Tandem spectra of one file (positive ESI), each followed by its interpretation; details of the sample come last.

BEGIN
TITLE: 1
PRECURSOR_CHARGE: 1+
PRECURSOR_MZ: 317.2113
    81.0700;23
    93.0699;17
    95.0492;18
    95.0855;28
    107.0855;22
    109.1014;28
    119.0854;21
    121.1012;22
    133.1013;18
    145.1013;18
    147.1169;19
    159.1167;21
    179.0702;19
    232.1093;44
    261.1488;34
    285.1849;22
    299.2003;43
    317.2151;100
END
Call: Not annotated. Elutes at 10.8 min.

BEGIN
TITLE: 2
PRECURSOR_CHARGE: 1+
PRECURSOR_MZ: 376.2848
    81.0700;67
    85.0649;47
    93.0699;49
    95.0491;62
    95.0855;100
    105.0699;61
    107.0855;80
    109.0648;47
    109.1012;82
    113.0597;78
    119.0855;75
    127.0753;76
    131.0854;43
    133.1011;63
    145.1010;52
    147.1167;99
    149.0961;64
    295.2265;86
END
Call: Ion C23H38NO3+, likely [M+NH4]+ of C23H34O3; structure open. Estimated probability 0.87. Elutes at 10.8 min.
Annotated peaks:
  295.2265: C18H31O3+ loss of C5H7N
  149.0961: C10H13O+
  147.1167: C11H15+
  145.1010: C11H13+
  131.0854: C10H11+
  127.0753: C7H11O2+
  119.0855: C9H11+
  113.0597: C6H9O2+
  109.1012: C8H13+
  109.0648: C7H9O+
  107.0855: C8H11+
  105.0699: C8H9+
  95.0855: C7H11+
  95.0491: C6H7O+
  93.0699: C7H9+
  85.0649: C5H9O+
  81.0700: C6H9+

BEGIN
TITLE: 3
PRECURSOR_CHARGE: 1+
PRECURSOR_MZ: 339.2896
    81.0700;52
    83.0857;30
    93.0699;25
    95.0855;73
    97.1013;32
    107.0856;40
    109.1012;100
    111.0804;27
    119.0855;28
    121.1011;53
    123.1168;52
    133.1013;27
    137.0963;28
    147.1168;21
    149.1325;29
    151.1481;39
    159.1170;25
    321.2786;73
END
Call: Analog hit: FA 20:2 | [M+H]+ | delta +30.0106 | +CH2O. Formula C21H38O3, [M+H]+. The scaffold is a hypothesis. Elutes at 10.8 min.
Annotated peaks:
  321.2786: C21H37O2+ loss of H2O
  151.1481: C11H19+
  149.1325: C11H17+
  147.1168: C11H15+
  137.0963: C9H13O+
  123.1168: C9H15+
  119.0855: C9H11+
  111.0804: C7H11O+
  109.1012: C8H13+
  107.0856: C8H11+
  97.1013: C7H13+
  95.0855: C7H11+
  93.0699: C7H9+
  83.0857: C6H11+
  81.0700: C6H9+

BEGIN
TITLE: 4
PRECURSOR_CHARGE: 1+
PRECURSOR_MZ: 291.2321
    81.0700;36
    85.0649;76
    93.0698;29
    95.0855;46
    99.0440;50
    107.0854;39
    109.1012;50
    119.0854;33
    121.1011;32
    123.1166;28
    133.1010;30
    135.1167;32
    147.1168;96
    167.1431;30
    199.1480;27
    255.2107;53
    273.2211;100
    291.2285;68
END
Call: Unknown. Elutes at 10.8 min.

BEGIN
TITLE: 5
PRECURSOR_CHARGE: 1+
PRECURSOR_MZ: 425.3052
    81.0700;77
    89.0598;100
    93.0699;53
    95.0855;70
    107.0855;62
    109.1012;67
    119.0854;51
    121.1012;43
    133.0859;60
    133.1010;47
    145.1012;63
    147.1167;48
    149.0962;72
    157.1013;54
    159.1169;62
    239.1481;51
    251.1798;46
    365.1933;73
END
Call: Ion formula C28H41O3+; adduct and structure open. Estimated probability 1.00. Elutes at 10.8 min.
Annotated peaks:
  251.1798: C19H23+
  159.1169: C12H15+
  157.1013: C12H13+
  149.0962: C10H13O+
  147.1167: C11H15+
  145.1012: C11H13+
  119.0854: C9H11+
  109.1012: C8H13+
  107.0855: C8H11+
  95.0855: C7H11+
  93.0699: C7H9+
  81.0700: C6H9+

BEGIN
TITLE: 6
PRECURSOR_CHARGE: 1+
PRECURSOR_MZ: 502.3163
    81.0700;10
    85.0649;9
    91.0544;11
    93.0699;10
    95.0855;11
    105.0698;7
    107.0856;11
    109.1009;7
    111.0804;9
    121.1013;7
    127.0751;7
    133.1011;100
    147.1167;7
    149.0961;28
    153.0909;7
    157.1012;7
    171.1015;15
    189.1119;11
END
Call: Ion formula C29H44NO6+; adduct and structure open. Estimated probability 1.00. Elutes at 10.9 min.
Annotated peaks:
  189.1119: C9H17O4+
  171.1015: C9H15O3+
  157.1012: C12H13+
  153.0909: C9H13O2+
  149.0961: C10H13O+
  147.1167: C11H15+
  127.0751: C7H11O2+
  111.0804: C7H11O+
  109.1009: C8H13+
  107.0856: C8H11+
  105.0698: C8H9+
  95.0855: C7H11+
  93.0699: C7H9+
  91.0544: C7H7+
  85.0649: C5H9O+
  81.0700: C6H9+

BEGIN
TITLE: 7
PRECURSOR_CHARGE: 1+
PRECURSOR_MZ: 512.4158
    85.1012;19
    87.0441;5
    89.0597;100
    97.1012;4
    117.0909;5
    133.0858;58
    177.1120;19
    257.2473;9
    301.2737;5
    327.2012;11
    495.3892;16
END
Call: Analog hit: Polidocanol | CCCCCCCCCCCCOCCOCCOCCOCCOCCOCCOCCOCCOCCO | [M+NH4]+ | delta -88.0524 | -C4H8O2. That gives C26H54O8 ([M+NH4]+). The scaffold is a hypothesis. Elutes at 10.9 min.
Annotated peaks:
  495.3892: C26H55O8+ loss of NH3
  327.2012: C14H31O8+
  257.2473: C16H33O2+
  177.1120: C8H17O4+
  117.0909: C6H13O2+
  97.1012: C7H13+
  89.0597: C4H9O2+
  87.0441: C4H7O2+
  85.1012: C6H13+

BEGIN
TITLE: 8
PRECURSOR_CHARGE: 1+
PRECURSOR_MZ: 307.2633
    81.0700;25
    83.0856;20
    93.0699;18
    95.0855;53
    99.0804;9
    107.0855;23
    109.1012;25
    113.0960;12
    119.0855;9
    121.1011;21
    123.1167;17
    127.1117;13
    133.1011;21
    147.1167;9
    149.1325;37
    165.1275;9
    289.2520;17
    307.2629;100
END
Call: Ion C20H35O2+, likely [M+H]+ of C20H34O2; structure open. Estimated probability 0.84. Elutes at 10.9 min.
Annotated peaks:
  307.2629: precursor
  289.2520: C20H33O+ loss of H2O
  165.1275: C11H17O+
  149.1325: C11H17+
  147.1167: C11H15+
  127.1117: C8H15O+
  123.1167: C9H15+
  119.0855: C9H11+
  113.0960: C7H13O+
  109.1012: C8H13+
  107.0855: C8H11+
  99.0804: C6H11O+
  95.0855: C7H11+
  93.0699: C7H9+
  83.0856: C6H11+
  81.0700: C6H9+

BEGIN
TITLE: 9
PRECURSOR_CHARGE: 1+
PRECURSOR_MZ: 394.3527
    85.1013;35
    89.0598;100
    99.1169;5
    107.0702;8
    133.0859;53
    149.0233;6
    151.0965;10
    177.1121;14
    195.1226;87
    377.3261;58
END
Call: Ion C21H48NO5+, likely [M+NH4]+ of C21H44O5; structure open. Estimated probability 0.93. Elutes at 10.9 min.
Annotated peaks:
  377.3261: C21H45O5+ loss of NH3
  195.1226: C8H19O5+
  151.0965: C6H15O4+
  107.0702: C4H11O3+
  99.1169: C7H15+
  85.1013: C6H13+
Structure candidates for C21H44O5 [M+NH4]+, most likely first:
  13% 2-[2-[2-(2-tridecoxyethoxy)ethoxy]ethoxy]ethanol, CCCCCCCCCCCCCOCCOCCOCCOCCO
  6% 2-[2-[2-(2-tridecan-7-yloxyethoxy)ethoxy]ethoxy]ethanol, CCCCCCC(CCCCCC)OCCOCCOCCOCCO
  4% CCCCCCCCCCCC(C)OCCOCCOCCOCCO (in silico)
  77% none of these

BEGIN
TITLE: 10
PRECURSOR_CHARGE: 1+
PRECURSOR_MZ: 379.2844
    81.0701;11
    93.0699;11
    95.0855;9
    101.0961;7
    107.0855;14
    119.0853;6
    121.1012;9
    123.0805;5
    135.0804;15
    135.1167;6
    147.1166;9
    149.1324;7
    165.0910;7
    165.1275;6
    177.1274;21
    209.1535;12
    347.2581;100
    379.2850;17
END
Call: Ion formula C23H39O4+; adduct and structure open. Estimated probability 0.99. Elutes at 10.9 min.
Annotated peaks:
  379.2850: precursor
  347.2581: C22H35O3+ loss of CH4O
  209.1535: C13H21O2+
  177.1274: C12H17O+
  165.1275: C11H17O+
  165.0910: C10H13O2+
  149.1324: C11H17+
  147.1166: C11H15+
  135.1167: C10H15+
  135.0804: C9H11O+
  119.0853: C9H11+
  107.0855: C8H11+
  101.0961: C6H13O+
  95.0855: C7H11+
  93.0699: C7H9+
  81.0701: C6H9+

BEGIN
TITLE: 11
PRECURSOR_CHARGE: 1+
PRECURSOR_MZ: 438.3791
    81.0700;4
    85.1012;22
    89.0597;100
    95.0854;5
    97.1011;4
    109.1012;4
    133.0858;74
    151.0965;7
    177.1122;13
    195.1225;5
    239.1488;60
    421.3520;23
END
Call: Ion C23H52NO6+, likely [M+NH4]+ of C23H48O6; structure open. Likely class: Organooxygen compounds. Estimated probability 0.97. Elutes at 11.0 min.
Annotated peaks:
  421.3520: C23H49O6+ loss of NH3
  239.1488: C10H23O6+
  195.1225: C8H19O5+
  151.0965: C6H15O4+
  109.1012: C8H13+
  97.1011: C7H13+
  95.0854: C7H11+
  85.1012: C6H13+
  81.0700: C6H9+
Structure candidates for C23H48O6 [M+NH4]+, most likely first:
  30% 2-[2-[2-[2-(2-tridecoxyethoxy)ethoxy]ethoxy]ethoxy]ethanol, CCCCCCCCCCCCCOCCOCCOCCOCCOCCO
  70% none of these

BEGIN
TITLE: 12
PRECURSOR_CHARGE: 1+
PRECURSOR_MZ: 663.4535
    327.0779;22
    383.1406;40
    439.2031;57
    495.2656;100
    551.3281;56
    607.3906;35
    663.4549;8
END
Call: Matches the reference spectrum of Tris(2,4-di-tert-butylphenyl)phosphate. Formula C42H63O4P, ion [M+H]+, structure CC(C)(C)c1ccc(OP(=O)(Oc2ccc(C(C)(C)C)cc2C(C)(C)C)Oc2ccc(C(C)(C)C)cc2C(C)(C)C)c(C(C)(C)C)c1. Compound class: Organic acids and derivatives > Organic phosphoric acids and derivatives. Elutes at 11.0 min.
Annotated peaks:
  663.4549: precursor
  607.3906: C38H56O4P+ loss of C4H8
  551.3281: C34H48O4P+
  495.2656: C30H40O4P+
  439.2031: C26H32O4P+
  383.1406: C22H24O4P+

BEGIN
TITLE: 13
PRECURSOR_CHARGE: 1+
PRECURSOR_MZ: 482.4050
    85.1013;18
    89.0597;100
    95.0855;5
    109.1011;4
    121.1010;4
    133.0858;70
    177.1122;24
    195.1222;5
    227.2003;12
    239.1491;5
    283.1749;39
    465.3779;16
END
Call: Ion C25H56NO7+, likely [M+NH4]+ of C25H52O7; structure open. Likely class: Organooxygen compounds. Estimated probability 0.97. Elutes at 11.0 min.
Annotated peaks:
  465.3779: C25H53O7+ loss of NH3
  283.1749: C12H27O7+
  239.1491: C10H23O6+
  227.2003: C14H27O2+
  195.1222: C8H19O5+
  109.1011: C8H13+
  95.0855: C7H11+
  85.1013: C6H13+
Structure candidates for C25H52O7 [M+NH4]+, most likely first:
  30% CCCCCCCCCCCCCOCCOCCOCCOCCOCCOCCO
  12% CC(C)CCCCCCCCCCOCCOCCOCCOCCOCCOCCO
  58% none of these

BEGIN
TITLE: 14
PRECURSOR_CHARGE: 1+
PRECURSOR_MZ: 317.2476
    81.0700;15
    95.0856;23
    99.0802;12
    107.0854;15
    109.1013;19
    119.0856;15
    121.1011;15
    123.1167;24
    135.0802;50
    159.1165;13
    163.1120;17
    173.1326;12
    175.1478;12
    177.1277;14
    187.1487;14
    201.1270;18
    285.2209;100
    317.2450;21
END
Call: Ion C21H33O2+, likely [M+H]+ of C21H32O2; structure open. Estimated probability 0.78. Elutes at 11.0 min.
Annotated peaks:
  317.2450: precursor
  285.2209: C20H29O+ loss of CH4O
  201.1270: C14H17O+
  187.1487: C14H19+
  177.1277: C12H17O+
  175.1478: C13H19+
  173.1326: C13H17+
  163.1120: C11H15O+
  159.1165: C12H15+
  135.0802: C9H11O+
  123.1167: C9H15+
  119.0856: C9H11+
  109.1013: C8H13+
  107.0854: C8H11+
  99.0802: C6H11O+
  95.0856: C7H11+
  81.0700: C6H9+
Structure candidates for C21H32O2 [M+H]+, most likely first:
  10% COCC1=C2CC3(C)CCC(C(C)C)=C3CC(=O)C(C)C2CC1
  90% none of these

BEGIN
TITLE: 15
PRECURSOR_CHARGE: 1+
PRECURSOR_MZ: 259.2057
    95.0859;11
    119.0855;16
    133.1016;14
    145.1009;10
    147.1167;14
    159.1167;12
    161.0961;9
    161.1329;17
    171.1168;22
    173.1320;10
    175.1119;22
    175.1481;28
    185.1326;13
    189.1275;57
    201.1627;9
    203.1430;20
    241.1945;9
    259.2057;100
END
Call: Ion formula C18H27O+; adduct and structure open. Estimated probability 1.00. Elutes at 11.1 min.
Annotated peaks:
  259.2057: precursor
  241.1945: C18H25+ loss of H2O
  203.1430: C14H19O+ loss of C4H8
  201.1627: C15H21+ loss of C3H6O
  189.1275: C13H17O+ loss of C5H10
  185.1326: C14H17+ loss of C4H10O
  175.1481: C13H19+ loss of C5H8O
  175.1119: C12H15O+ loss of C6H12
  173.1320: C13H17+ loss of C5H10O
  171.1168: C13H15+ loss of C5H12O
  161.1329: C12H17+ loss of C6H10O
  161.0961: C11H13O+ loss of C7H14
  159.1167: C12H15+
  147.1167: C11H15+
  145.1009: C11H13+
  119.0855: C9H11+
  95.0859: C7H11+

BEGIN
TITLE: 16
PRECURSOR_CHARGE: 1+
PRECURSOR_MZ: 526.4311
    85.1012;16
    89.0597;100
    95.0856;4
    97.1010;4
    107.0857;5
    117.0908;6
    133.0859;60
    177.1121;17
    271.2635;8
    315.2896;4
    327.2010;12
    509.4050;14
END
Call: Ion C27H60NO8+, likely [M+NH4]+ of C27H56O8; structure open. Likely class: Organooxygen compounds. Estimated probability 0.94. Elutes at 11.1 min.
Annotated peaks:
  509.4050: C27H57O8+ loss of NH3
  327.2010: C14H31O8+
  271.2635: C17H35O2+
  117.0908: C6H13O2+
  107.0857: C8H11+
  97.1010: C7H13+
  95.0856: C7H11+
  85.1012: C6H13+
Structure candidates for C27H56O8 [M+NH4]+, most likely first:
  19% CCCCCCCCCCCCCOCCOCCOCCOCCOCCOCCOCCO
  10% CCCCCCCCCCCC(C)OCCOCCOCCOCCOCCOCCOCCO (in silico)
  71% none of these

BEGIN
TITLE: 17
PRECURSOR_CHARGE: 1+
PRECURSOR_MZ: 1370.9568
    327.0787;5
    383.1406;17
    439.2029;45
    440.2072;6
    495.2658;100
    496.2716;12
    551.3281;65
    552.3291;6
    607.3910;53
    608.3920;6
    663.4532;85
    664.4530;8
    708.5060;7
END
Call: Unassigned. Elutes at 11.1 min.

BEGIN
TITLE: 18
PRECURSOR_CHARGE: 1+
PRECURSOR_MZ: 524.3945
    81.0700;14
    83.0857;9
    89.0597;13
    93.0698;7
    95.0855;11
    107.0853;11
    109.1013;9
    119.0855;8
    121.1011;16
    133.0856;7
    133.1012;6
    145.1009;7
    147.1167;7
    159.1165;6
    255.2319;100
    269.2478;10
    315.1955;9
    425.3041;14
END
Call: Ion formula C30H54NO6+; adduct and structure open. Estimated probability 1.00. Elutes at 11.2 min.
Annotated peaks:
  425.3041: C28H41O3+ loss of C2H13NO3
  269.2478: C17H33O2+
  255.2319: C16H31O2+
  159.1165: C12H15+
  147.1167: C11H15+
  145.1009: C11H13+
  119.0855: C9H11+
  109.1013: C8H13+
  107.0853: C8H11+
  95.0855: C7H11+
  93.0698: C7H9+
  83.0857: C6H11+
  81.0700: C6H9+

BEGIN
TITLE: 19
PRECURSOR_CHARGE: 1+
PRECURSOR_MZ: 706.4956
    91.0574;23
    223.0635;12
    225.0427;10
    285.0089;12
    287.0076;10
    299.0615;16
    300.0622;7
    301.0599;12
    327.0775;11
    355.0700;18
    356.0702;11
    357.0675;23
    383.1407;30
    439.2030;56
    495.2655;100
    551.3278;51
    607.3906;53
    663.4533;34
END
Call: No confident match or formula. Elutes at 11.2 min.

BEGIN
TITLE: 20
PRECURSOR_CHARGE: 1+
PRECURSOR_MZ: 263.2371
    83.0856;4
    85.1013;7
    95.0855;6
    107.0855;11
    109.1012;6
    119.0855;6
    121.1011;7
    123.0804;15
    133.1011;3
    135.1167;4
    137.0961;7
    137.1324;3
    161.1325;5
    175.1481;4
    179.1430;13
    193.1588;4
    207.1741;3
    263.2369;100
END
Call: Ion formula C18H31O+; adduct and structure open. Estimated probability 1.00. Elutes at 11.2 min.
Annotated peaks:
  263.2369: precursor
  207.1741: C14H23O+ loss of C4H8
  193.1588: C13H21O+ loss of C5H10
  179.1430: C12H19O+ loss of C6H12
  175.1481: C13H19+ loss of C5H12O
  161.1325: C12H17+
  137.1324: C10H17+
  137.0961: C9H13O+
  135.1167: C10H15+
  119.0855: C9H11+
  109.1012: C8H13+
  107.0855: C8H11+
  95.0855: C7H11+
  85.1013: C6H13+
  83.0856: C6H11+

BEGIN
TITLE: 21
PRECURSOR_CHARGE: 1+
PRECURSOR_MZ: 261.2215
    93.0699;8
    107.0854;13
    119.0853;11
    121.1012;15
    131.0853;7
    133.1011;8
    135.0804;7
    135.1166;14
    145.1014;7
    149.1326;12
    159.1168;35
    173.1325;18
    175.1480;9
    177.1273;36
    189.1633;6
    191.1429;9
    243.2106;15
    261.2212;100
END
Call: Ion formula C18H29O+; adduct and structure open. Possibly formed in the source. Estimated probability 1.00. Elutes at 11.2 min.
Annotated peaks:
  261.2212: precursor
  243.2106: C18H27+ loss of H2O
  191.1429: C13H19O+ loss of C5H10
  189.1633: C14H21+ loss of C4H8O
  177.1273: C12H17O+ loss of C6H12
  175.1480: C13H19+ loss of C5H10O
  173.1325: C13H17+ loss of C5H12O
  159.1168: C12H15+
  149.1326: C11H17+
  145.1014: C11H13+
  135.1166: C10H15+
  135.0804: C9H11O+
  131.0853: C10H11+
  119.0853: C9H11+
  107.0854: C8H11+
  93.0699: C7H9+

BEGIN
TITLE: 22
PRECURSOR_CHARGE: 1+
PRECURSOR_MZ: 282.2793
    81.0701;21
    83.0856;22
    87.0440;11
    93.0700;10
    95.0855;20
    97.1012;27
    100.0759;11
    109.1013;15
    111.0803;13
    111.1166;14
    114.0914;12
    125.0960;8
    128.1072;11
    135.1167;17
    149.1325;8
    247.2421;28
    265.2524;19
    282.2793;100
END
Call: Ion formula C18H36NO+; adduct and structure open. Likely class: Fatty Acyls. Possibly formed in the source. Estimated probability 1.00. Elutes at 11.3 min.
Annotated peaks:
  282.2793: precursor
  265.2524: C18H33O+ loss of NH3
  247.2421: C18H31+ loss of H2O + NH3
  149.1325: C11H17+
  135.1167: C10H15+
  128.1072: C7H14NO+
  125.0960: C8H13O+
  114.0914: C6H12NO+
  111.1166: C8H15+
  111.0803: C7H11O+
  109.1013: C8H13+
  100.0759: C5H10NO+
  97.1012: C7H13+
  95.0855: C7H11+
  93.0700: C7H9+
  83.0856: C6H11+
  81.0701: C6H9+

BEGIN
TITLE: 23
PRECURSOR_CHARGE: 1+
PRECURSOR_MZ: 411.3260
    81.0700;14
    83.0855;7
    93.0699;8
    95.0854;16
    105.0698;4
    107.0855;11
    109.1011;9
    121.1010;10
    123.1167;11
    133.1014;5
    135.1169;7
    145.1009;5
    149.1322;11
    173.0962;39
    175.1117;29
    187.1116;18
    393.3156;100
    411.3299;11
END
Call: Ion formula C28H43O2+; adduct and structure open. Likely class: Steroids and steroid derivatives. Estimated probability 1.00. Elutes at 11.4 min.
Annotated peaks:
  411.3299: precursor
  393.3156: C28H41O+ loss of H2O
  187.1116: C13H15O+
  175.1117: C12H15O+
  173.0962: C12H13O+
  149.1322: C11H17+
  145.1009: C11H13+
  135.1169: C10H15+
  123.1167: C9H15+
  109.1011: C8H13+
  107.0855: C8H11+
  105.0698: C8H9+
  95.0854: C7H11+
  93.0699: C7H9+
  83.0855: C6H11+
  81.0700: C6H9+

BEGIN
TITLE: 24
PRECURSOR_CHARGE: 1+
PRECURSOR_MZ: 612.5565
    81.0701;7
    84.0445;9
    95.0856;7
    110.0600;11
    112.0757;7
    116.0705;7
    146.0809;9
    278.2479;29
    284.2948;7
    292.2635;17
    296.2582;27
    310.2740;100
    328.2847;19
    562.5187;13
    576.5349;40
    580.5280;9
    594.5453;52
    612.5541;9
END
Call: Ion C37H74NO5+, likely [M+H]+ of C37H73NO5; structure open. Estimated probability 0.99. Elutes at 11.4 min.
Annotated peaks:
  612.5541: precursor
  594.5453: C37H72NO4+ loss of H2O
  580.5280: C36H70NO4+ loss of CH4O
  576.5349: C37H70NO3+ loss of 2 H2O
  562.5187: C36H68NO3+ loss of CH6O2
  328.2847: C19H38NO3+
  310.2740: C19H36NO2+
  296.2582: C18H34NO2+
  292.2635: C19H34NO+
  284.2948: C18H38NO+
  278.2479: C18H32NO+
  146.0809: C6H12NO3+
  116.0705: C5H10NO2+
  112.0757: C6H10NO+
  110.0600: C6H8NO+
  95.0856: C7H11+
  84.0445: C4H6NO+
  81.0701: C6H9+

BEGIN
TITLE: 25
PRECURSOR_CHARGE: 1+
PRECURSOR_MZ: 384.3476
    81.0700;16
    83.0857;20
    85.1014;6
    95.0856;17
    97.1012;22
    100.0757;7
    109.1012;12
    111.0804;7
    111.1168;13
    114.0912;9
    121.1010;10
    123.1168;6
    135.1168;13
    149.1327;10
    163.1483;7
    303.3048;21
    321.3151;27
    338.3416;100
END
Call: Ion C23H46NO3+, likely [M+H]+ of C23H45NO3; structure open. Estimated probability 0.98. Elutes at 11.5 min.
Annotated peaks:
  338.3416: C22H44NO+ loss of CH2O2
  321.3151: C22H41O+ loss of CH5NO2
  303.3048: C22H39+ loss of CH7NO3
  163.1483: C12H19+
  149.1327: C11H17+
  135.1168: C10H15+
  123.1168: C9H15+
  114.0912: C6H12NO+
  111.1168: C8H15+
  111.0804: C7H11O+
  109.1012: C8H13+
  100.0757: C5H10NO+
  97.1012: C7H13+
  95.0856: C7H11+
  85.1014: C6H13+
  83.0857: C6H11+
  81.0700: C6H9+
Structure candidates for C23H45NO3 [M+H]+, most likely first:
  14% 23-amino-23-oxotricosanoic acid, NC(=O)CCCCCCCCCCCCCCCCCCCCCC(=O)O
  86% none of these

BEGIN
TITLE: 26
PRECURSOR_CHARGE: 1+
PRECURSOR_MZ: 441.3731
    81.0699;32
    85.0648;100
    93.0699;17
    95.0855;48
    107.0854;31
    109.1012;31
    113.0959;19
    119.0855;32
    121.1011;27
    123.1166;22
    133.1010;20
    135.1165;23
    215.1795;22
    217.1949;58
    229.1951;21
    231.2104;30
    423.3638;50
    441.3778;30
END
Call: Ion formula C30H49O2+; adduct and structure open. Estimated probability 1.00. Elutes at 11.6 min.
Annotated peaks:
  441.3778: precursor
  231.2104: C17H27+
  229.1951: C17H25+
  217.1949: C16H25+
  215.1795: C16H23+
  135.1165: C10H15+
  123.1166: C9H15+
  119.0855: C9H11+
  113.0959: C7H13O+
  109.1012: C8H13+
  107.0854: C8H11+
  95.0855: C7H11+
  93.0699: C7H9+
  85.0648: C5H9O+
  81.0699: C6H9+

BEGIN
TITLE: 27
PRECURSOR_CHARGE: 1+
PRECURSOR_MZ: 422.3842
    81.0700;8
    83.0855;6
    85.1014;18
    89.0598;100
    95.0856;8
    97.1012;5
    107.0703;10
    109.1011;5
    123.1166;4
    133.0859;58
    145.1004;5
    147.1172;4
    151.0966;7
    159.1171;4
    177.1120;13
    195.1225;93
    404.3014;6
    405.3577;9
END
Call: Ion C23H52NO5+, likely [M+NH4]+ of C23H48O5; structure open. Likely class: Organooxygen compounds. Estimated probability 0.95. Elutes at 11.6 min.
Annotated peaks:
  405.3577: C23H49O5+ loss of NH3
  195.1225: C8H19O5+
  159.1171: C12H15+
  151.0966: C6H15O4+
  147.1172: C11H15+
  145.1004: C11H13+
  123.1166: C9H15+
  109.1011: C8H13+
  107.0703: C4H11O3+
  97.1012: C7H13+
  95.0856: C7H11+
  85.1014: C6H13+
  83.0855: C6H11+
  81.0700: C6H9+
Structure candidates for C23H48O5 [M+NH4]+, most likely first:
  52% 2-[2-[2-(2-pentadecoxyethoxy)ethoxy]ethoxy]ethanol, CCCCCCCCCCCCCCCOCCOCCOCCOCCO
  48% none of these

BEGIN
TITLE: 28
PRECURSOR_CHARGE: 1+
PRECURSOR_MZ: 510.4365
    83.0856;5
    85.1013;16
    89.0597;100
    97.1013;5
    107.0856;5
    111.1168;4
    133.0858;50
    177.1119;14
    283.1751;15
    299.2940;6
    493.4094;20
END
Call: Ion C27H60NO7+, likely [M+NH4]+ of C27H56O7; structure open. Likely class: Organooxygen compounds. Estimated probability 0.97. Elutes at 11.6 min.
Annotated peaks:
  493.4094: C27H57O7+ loss of NH3
  283.1751: C12H27O7+
  111.1168: C8H15+
  107.0856: C8H11+
  97.1013: C7H13+
  85.1013: C6H13+
  83.0856: C6H11+
Structure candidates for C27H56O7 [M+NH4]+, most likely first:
  50% CCCCCCCCCCCCCCCOCCOCCOCCOCCOCCOCCO
  50% none of these

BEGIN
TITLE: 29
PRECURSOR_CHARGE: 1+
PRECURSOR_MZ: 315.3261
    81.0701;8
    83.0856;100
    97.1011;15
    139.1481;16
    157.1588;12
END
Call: Ion C20H43O2+, likely [M+H]+ of C20H42O2; structure open. Estimated probability 0.78. Elutes at 11.7 min.
Annotated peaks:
  157.1588: C10H21O+
  139.1481: C10H19+
  97.1011: C7H13+
  83.0856: C6H11+
  81.0701: C6H9+

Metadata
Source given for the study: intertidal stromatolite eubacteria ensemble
Instrument: Q Exactive
Site: S5
Material: pool water (dissolved organic matter)
Setting: stromatolite barrage pool
Method: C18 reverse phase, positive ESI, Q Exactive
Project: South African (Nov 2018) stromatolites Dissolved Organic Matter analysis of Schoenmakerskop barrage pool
